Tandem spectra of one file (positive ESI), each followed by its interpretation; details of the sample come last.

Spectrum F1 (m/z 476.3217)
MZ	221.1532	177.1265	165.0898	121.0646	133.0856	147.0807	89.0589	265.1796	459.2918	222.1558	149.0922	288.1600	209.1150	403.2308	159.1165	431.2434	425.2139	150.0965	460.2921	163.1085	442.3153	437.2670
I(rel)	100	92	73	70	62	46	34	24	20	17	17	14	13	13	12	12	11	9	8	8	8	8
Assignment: Ion C24H46NO8+, likely [M+NH4]+ of C24H42O8; structure open. Estimated probability 0.97. Retention 5.5 min.
Structure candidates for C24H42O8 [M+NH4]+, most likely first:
  CC(C)(C)c1ccc(OCCOCCOCCOCCOCCOCCOCCO)cc1 (in silico), p=0.20
  not listed, p=0.80
Peak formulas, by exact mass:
  89.0589: C4H9O2+
  121.0646: C8H9O+
  133.0856: C6H13O3+
  147.0807: C10H11O+
  159.1165: C12H15+
  165.0898: C10H13O2+
  177.1265: C12H17O+
  221.1532: C14H21O2+
  403.2308: C20H35O8+ (C4H11N lost)
  459.2918: C24H43O8+ (NH3 lost)

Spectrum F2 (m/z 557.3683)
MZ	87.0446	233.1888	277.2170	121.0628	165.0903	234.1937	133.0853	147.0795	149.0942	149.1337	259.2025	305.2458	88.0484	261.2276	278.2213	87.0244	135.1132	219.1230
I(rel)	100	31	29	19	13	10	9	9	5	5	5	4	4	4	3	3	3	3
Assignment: The ion is C30H53O9+. Another ion of the same compound would help confirm this. Estimated probability 0.94. Retention 7.2 min.
Peak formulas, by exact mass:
  87.0446: C4H7O2+
  133.0853: C6H13O3+
  147.0795: C10H11O+
  165.0903: C10H13O2+
  233.1888: C16H25O+
  305.2458: C20H33O2+

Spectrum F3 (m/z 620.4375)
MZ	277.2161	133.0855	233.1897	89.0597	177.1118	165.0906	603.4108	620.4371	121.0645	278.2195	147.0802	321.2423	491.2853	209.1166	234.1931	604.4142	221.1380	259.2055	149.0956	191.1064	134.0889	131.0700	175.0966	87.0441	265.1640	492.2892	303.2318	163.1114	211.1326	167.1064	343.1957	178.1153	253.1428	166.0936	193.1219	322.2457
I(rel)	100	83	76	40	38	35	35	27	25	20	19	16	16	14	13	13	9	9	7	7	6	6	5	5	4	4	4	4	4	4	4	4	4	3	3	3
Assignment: Ion C32H62NO10+, likely [M+NH4]+ of C32H58O10; structure open. Estimated probability 0.97. Retention 6.7 min.
Structure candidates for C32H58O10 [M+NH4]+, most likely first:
  Igepal CA, CC(C)(C)CC(C)(C)c1ccc(OCCOCCOCCOCCOCCOCCOCCOCCOCCO)cc1, p=0.44
  CCCCCCCCc1ccc(OCCOCCOCCOCCOCCOCCOCCOCCOCCO)cc1, p=0.14
  not listed, p=0.42
Peak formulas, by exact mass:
  87.0441: C4H7O2+
  89.0597: C4H9O2+
  121.0645: C8H9O+
  131.0700: C6H11O3+
  133.0855: C6H13O3+
  147.0802: C10H11O+
  149.0956: C10H13O+
  163.1114: C11H15O+
  165.0906: C10H13O2+
  175.0966: C8H15O4+
  177.1118: C8H17O4+
  191.1064: C12H15O2+
  209.1166: C12H17O3+
  211.1326: C12H19O3+
  221.1380: C10H21O5+
  233.1897: C16H25O+
  259.2055: C18H27O+
  265.1640: C12H25O6+
  277.2161: C18H29O2+
  303.2318: C20H31O2+
  321.2423: C20H33O3+
  620.4371: C32H62NO10+ precursor

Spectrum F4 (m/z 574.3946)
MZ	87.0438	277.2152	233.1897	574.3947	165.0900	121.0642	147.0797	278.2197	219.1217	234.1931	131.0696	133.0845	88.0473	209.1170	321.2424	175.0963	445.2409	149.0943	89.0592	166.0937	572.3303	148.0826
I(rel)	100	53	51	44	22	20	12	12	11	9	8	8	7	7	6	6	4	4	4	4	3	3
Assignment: Ion C30H56NO9+, likely [M+NH4]+ of C30H52O9; structure open. Estimated probability 0.99. Retention 7.2 min.
Structure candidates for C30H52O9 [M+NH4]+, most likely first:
  CC(=O)OCCOCCOCCOCCOCCOCCOCCOc1ccc(C(C)(C)CC(C)(C)C)cc1 (in silico), p=0.18
  CCCCCCCCc1ccc(OCCOCCOCCOCCOCCOCCOCCOC(C)=O)cc1, p=0.17
  CCCCCCCCc1ccc(OCCOCCOCCOCCOCCOCCOCCOCC=O)cc1, p=0.04
  not listed, p=0.61
Peak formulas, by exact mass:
  87.0438: C4H7O2+
  121.0642: C8H9O+
  131.0696: C6H11O3+
  133.0845: C6H13O3+
  147.0797: C10H11O+
  165.0900: C10H13O2+
  175.0963: C8H15O4+
  209.1170: C12H17O3+
  219.1217: C10H19O5+
  233.1897: C16H25O+
  277.2152: C18H29O2+
  321.2424: C20H33O3+
  445.2409: C22H37O9+
  574.3947: C30H56NO9+ precursor

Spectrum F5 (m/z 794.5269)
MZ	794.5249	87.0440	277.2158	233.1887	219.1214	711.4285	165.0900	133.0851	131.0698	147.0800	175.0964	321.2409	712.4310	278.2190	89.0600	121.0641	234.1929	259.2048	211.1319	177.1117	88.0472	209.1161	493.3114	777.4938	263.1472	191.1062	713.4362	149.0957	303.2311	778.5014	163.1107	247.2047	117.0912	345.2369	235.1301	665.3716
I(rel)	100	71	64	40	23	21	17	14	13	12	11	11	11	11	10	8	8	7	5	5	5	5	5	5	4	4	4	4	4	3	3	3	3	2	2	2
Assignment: Ion C40H76NO14+, likely [M+NH4]+ of C40H72O14; structure open. Estimated probability 0.95. Retention 7.1 min.
Structure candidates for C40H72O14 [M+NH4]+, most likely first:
  CCCCCCCCc1ccc(OCCOCCOCCOCCOCCOCCOCCOCCOCCOCCOCCOCCOC(C)=O)cc1, p=0.28
  CC(=O)OCCOCCOCCOCCOCCOCCOCCOCCOCCOCCOCCOCCOc1ccc(C(C)(C)CC(C)(C)C)cc1 (in silico), p=0.08
  not listed, p=0.64
Peak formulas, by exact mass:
  87.0440: C4H7O2+
  89.0600: C4H9O2+
  121.0641: C8H9O+
  131.0698: C6H11O3+
  133.0851: C6H13O3+
  147.0800: C10H11O+
  149.0957: C10H13O+
  163.1107: C11H15O+
  165.0900: C10H13O2+
  175.0964: C8H15O4+
  177.1117: C8H17O4+
  191.1062: C12H15O2+
  209.1161: C12H17O3+
  211.1319: C12H19O3+
  219.1214: C10H19O5+
  233.1887: C16H25O+
  247.2047: C17H27O+
  259.2048: C18H27O+
  263.1472: C12H23O6+
  277.2158: C18H29O2+
  303.2311: C20H31O2+
  321.2409: C20H33O3+
  777.4938: C40H73O14+ (NH3 lost)
  794.5249: C40H76NO14+ precursor

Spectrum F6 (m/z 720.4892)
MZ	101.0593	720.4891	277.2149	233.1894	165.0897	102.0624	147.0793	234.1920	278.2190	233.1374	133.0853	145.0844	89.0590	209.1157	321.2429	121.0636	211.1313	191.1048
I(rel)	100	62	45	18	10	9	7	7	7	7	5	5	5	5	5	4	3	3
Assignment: Ion C37H70NO12+, likely [M+NH4]+ of C37H66O12; structure open. Estimated probability 0.98. Retention 7.3 min.
Structure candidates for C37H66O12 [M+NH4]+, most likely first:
  CCCCCCCCc1ccc(OCCOCCOCCOCCOCCOCCOCCOCCOCCOCCOC(=O)CC)cc1 (in silico), p=0.16
  CCC(=O)OCCOCCOCCOCCOCCOCCOCCOCCOCCOCCOc1ccc(C(C)(C)CC(C)(C)C)cc1 (in silico), p=0.06
  CCCCCCCCc1ccc(OCCOCCOCCOCCOCCOCCOCCOCCOCCOCCC(=O)OCC)cc1, p=0.05
  not listed, p=0.73
Peak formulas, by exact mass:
  89.0590: C4H9O2+
  101.0593: C5H9O2+
  133.0853: C6H13O3+
  145.0844: C7H13O3+
  147.0793: C10H11O+
  165.0897: C10H13O2+
  209.1157: C12H17O3+
  233.1374: C11H21O5+
  233.1894: C16H25O+
  277.2149: C18H29O2+
  720.4891: C37H70NO12+ precursor

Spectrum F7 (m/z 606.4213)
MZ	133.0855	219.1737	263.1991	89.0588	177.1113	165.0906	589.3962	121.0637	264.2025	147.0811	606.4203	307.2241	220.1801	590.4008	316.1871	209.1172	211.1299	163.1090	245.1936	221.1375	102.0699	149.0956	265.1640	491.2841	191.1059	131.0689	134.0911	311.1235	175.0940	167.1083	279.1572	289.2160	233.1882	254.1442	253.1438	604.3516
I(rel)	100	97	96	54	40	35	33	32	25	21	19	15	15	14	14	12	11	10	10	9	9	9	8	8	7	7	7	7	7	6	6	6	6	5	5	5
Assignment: Ion C31H60NO10+, likely [M+NH4]+ of C31H56O10; structure open. Estimated probability 0.97. Retention 6.4 min.
Structure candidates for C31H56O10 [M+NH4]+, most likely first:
  CCCCCCCc1ccc(OCCOCCOCCOCCOCCOCCOCCOCCOCCO)cc1 (in silico), p=0.11
  CC(C)CC(C)(C)c1ccc(OCCOCCOCCOCCOCCOCCOCCOCCOCCO)cc1 (in silico), p=0.06
  not listed, p=0.83
Peak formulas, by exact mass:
  89.0588: C4H9O2+
  121.0637: C8H9O+
  131.0689: C6H11O3+
  133.0855: C6H13O3+
  149.0956: C10H13O+
  165.0906: C10H13O2+
  177.1113: C8H17O4+
  191.1059: C12H15O2+
  209.1172: C12H17O3+
  219.1737: C15H23O+
  221.1375: C10H21O5+
  233.1882: C16H25O+
  263.1991: C17H27O2+
  265.1640: C12H25O6+
  279.1572: C16H23O4+
  289.2160: C19H29O2+
  491.2841: C24H43O10+
  606.4203: C31H60NO10+ precursor

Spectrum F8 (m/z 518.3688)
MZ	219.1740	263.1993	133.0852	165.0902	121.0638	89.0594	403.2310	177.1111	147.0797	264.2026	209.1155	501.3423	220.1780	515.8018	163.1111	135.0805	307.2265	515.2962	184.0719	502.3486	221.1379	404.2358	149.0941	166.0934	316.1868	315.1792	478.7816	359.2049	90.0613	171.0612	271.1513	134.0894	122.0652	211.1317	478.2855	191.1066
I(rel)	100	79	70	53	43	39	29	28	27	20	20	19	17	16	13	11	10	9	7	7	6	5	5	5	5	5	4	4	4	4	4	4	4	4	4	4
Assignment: Ion C27H52NO8+, likely [M+NH4]+ of C27H48O8; structure open. Class: Benzene and substituted derivatives. Estimated probability 0.99. Retention 6.4 min.
Peak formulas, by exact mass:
  121.0638: C8H9O+
  135.0805: C9H11O+
  147.0797: C10H11O+
  163.1111: C11H15O+
  165.0902: C10H13O2+
  209.1155: C12H17O3+
  219.1740: C15H23O+
  263.1993: C17H27O2+
  315.1792: C16H27O6+
  359.2049: C18H31O7+
  403.2310: C20H35O8+
  501.3423: C27H49O8+ (NH3 lost)

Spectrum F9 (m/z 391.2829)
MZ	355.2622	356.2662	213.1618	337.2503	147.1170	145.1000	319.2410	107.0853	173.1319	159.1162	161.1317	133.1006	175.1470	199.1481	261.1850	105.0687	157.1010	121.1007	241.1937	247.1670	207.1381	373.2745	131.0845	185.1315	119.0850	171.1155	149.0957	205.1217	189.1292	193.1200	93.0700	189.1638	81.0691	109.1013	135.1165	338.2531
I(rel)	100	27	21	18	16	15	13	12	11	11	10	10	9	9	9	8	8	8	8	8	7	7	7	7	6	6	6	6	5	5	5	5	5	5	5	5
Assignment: C24H40O5, seen as [M+H-H2O]+. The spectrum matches cholic acid, OC(=O)CCC(C)C1CCC2C3C(O)CC4CC(O)CCC4(C)C3CC(O)C12C (MSI level 2). Retention 4.5 min.
Peak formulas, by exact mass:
  105.0687: C8H9+
  107.0853: C8H11+
  109.1013: C8H13+
  119.0850: C9H11+
  121.1007: C9H13+
  131.0845: C10H11+
  133.1006: C10H13+
  135.1165: C10H15+
  145.1000: C11H13+
  147.1170: C11H15+
  149.0957: C10H13O+
  157.1010: C12H13+
  159.1162: C12H15+
  161.1317: C12H17+
  171.1155: C13H15+
  173.1319: C13H17+
  175.1470: C13H19+
  185.1315: C14H17+
  189.1638: C14H21+
  199.1481: C15H19+
  205.1217: C13H17O2+
  207.1381: C13H19O2+
  241.1937: C18H25+
  261.1850: C17H25O2+
  319.2410: C24H31+ (H8O4 lost)
  337.2503: C24H33O+ (3 H2O lost)
  355.2622: C24H35O2+ (2 H2O lost)

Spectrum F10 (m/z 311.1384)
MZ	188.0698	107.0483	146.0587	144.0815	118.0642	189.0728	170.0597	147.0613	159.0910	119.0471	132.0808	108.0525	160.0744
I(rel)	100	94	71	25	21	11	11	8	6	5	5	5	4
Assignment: Ion C18H19N2O3+, likely [M+H]+ of C18H18N2O3; structure open. Estimated probability 0.99. Retention 3.4 min.
Structure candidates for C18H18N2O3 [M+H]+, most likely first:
  O=C(O)C(Cc1c[nH]c2ccccc12)NCc1ccc(O)cc1, p=0.30
  not listed, p=0.70
Peak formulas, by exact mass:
  107.0483: C7H7O+
  118.0642: C8H8N+
  132.0808: C9H10N+
  146.0587: C9H8NO+
  159.0910: C10H11N2+
  160.0744: C10H10NO+
  170.0597: C11H8NO+
  188.0698: C11H10NO2+

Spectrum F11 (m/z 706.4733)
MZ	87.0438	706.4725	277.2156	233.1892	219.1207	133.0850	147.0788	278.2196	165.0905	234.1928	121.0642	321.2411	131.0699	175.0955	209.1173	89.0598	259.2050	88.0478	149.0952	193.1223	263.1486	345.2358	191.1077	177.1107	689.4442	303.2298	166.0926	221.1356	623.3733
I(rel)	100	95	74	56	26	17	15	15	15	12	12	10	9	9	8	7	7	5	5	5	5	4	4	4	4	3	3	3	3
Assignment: Ion C36H68NO12+, likely [M+NH4]+ of C36H64O12; structure open. Estimated probability 0.98. Retention 7.1 min.
Structure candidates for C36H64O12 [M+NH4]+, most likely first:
  CCCCCCCCc1ccc(OCCOCCOCCOCCOCCOCCOCCOCCOCCOCCOC(C)=O)cc1, p=0.20
  CC(=O)OCCOCCOCCOCCOCCOCCOCCOCCOCCOCCOc1ccc(C(C)(C)CC(C)(C)C)cc1 (in silico), p=0.13
  not listed, p=0.67
Peak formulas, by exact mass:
  87.0438: C4H7O2+
  89.0598: C4H9O2+
  121.0642: C8H9O+
  131.0699: C6H11O3+
  133.0850: C6H13O3+
  149.0952: C10H13O+
  165.0905: C10H13O2+
  175.0955: C8H15O4+
  193.1223: C12H17O2+
  209.1173: C12H17O3+
  233.1892: C16H25O+
  259.2050: C18H27O+
  263.1486: C12H23O6+
  277.2156: C18H29O2+
  321.2411: C20H33O3+
  706.4725: C36H68NO12+ precursor

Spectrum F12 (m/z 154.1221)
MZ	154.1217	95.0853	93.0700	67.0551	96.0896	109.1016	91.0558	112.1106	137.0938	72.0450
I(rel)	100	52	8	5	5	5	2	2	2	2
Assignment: Level 2: Gabapentin-lactam | C9H15NO | [M+H]+ | O=C1CC2(CCCCC2)CN1. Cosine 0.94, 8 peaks. Retention 3.6 min.
Peak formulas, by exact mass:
  72.0450: C3H6NO+ (C6H10 lost)
  93.0700: C7H9+ (C2H7NO lost)
  95.0853: C7H11+ (C2H5NO lost)
  109.1016: C8H13+ (CH3NO lost)
  154.1217: C9H16NO+ precursor

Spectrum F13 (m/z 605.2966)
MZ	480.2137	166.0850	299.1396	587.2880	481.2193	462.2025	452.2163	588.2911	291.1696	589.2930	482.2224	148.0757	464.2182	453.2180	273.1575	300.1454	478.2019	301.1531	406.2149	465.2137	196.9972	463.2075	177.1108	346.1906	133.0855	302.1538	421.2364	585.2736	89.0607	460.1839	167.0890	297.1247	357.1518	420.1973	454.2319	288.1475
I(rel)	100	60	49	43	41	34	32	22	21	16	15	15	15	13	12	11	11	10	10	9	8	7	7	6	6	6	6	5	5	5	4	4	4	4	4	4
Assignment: Ion C33H41N4O7+, likely [M+H]+ of C33H40N4O7; structure open. Estimated probability 0.96. Retention 4.7 min.
Peak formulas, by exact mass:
  148.0757: C9H10NO+
  166.0850: C9H12NO2+
  291.1696: C16H23N2O3+
  299.1396: C20H17N3+•
  301.1531: C17H21N2O3+
  302.1538: C21H20NO+
  346.1906: C22H24N3O+
  406.2149: C29H28NO+
  452.2163: C25H30N3O5+
  460.1839: C26H26N3O5+
  465.2137: C30H29N2O3+
  480.2137: C31H30NO4+
  588.2911: C33H40N4O6+•

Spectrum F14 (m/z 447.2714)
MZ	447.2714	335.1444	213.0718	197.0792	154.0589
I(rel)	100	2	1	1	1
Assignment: The ion is C24H40NaO6+. Estimated probability 0.91. Retention 7.3 min.
Peak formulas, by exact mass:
  197.0792: C10H13O4+
  213.0718: C8H14NaO5+
  335.1444: C16H24NaO6+
  447.2714: C24H40NaO6+ precursor

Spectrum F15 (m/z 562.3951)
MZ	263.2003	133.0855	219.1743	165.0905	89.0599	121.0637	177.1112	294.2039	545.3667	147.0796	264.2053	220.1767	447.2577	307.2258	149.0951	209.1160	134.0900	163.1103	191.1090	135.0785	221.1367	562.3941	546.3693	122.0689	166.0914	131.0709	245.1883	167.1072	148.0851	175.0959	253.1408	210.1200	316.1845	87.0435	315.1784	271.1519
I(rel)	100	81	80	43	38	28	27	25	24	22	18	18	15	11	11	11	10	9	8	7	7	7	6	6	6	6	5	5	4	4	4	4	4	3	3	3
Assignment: Ion C29H56NO9+, likely [M+NH4]+ of C29H52O9; structure open. Estimated probability 0.99. Retention 6.4 min.
Peak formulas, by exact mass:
  89.0599: C4H9O2+
  121.0637: C8H9O+
  133.0855: C6H13O3+
  147.0796: C10H11O+
  149.0951: C10H13O+
  163.1103: C11H15O+
  165.0905: C10H13O2+
  175.0959: C8H15O4+
  177.1112: C8H17O4+
  209.1160: C12H17O3+
  219.1743: C15H23O+
  221.1367: C10H21O5+
  245.1883: C17H25O+
  263.2003: C17H27O2+
  307.2258: C19H31O3+
  447.2577: C22H39O9+
  545.3667: C29H53O9+ (NH3 lost)
  562.3941: C29H56NO9+ precursor

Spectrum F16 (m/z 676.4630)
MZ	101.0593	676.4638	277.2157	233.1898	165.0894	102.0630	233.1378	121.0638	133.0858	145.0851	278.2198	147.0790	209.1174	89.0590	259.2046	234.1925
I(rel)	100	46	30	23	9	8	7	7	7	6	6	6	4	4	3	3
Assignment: Ion C35H66NO11+, likely [M+NH4]+ of C35H62O11; structure open. Estimated probability 0.98. Retention 7.4 min.
Structure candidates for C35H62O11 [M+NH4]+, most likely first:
  CCC(=O)OCCOCCOCCOCCOCCOCCOCCOCCOCCOc1ccc(C(C)(C)CC(C)(C)C)cc1 (in silico), p=0.11
  not listed, p=0.89
Peak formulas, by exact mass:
  89.0590: C4H9O2+
  101.0593: C5H9O2+
  121.0638: C8H9O+
  133.0858: C6H13O3+
  145.0851: C7H13O3+
  147.0790: C10H11O+
  165.0894: C10H13O2+
  209.1174: C12H17O3+
  233.1378: C11H21O5+
  233.1898: C16H25O+
  277.2157: C18H29O2+
  676.4638: C35H66NO11+ precursor

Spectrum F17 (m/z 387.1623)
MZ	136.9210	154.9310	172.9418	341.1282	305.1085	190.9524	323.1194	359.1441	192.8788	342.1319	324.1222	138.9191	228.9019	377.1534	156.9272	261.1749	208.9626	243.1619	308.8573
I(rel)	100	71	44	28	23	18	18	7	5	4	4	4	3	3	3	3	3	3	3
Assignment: No annotation. Retention 5.8 min.

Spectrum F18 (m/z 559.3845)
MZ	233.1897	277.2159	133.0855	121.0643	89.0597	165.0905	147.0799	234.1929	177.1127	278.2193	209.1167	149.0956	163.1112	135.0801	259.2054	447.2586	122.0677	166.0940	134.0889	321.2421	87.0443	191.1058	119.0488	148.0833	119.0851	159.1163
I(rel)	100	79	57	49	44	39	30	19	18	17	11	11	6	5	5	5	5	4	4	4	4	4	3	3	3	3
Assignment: Ion C30H55O9+, likely [M+H]+ of C30H54O9; structure open. Estimated probability 0.93. Retention 6.6 min.
Structure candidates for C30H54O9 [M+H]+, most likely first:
  Anapoe-X-114, CC(C)(C)CC(C)(C)c1ccc(OCCOCCOCCOCCOCCOCCOCCOCCO)cc1, p=0.38
  CCCCCCCCc1ccc(OCCOCCOCCOCCOCCOCCOCCOCCO)cc1, p=0.15
  not listed, p=0.47
Peak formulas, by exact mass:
  89.0597: C4H9O2+
  121.0643: C8H9O+
  133.0855: C6H13O3+
  135.0801: C9H11O+
  147.0799: C10H11O+
  149.0956: C10H13O+
  163.1112: C11H15O+
  165.0905: C10H13O2+
  209.1167: C12H17O3+
  233.1897: C16H25O+
  259.2054: C18H27O+
  277.2159: C18H29O2+
  321.2421: C20H33O3+
  447.2586: C22H39O9+

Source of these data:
Organism or sample type: Homo sapiens
Acquired on: maXis
Preparation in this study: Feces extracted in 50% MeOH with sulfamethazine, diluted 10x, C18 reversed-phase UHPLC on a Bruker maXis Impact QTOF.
Run details: treatment: with buffer; material: feces; method: C18 RP-UHPLC, Bruker maXis Impact; clinical group: HIV infection with opioid and methamphetamine addiction; extract: 50% methanol
Title: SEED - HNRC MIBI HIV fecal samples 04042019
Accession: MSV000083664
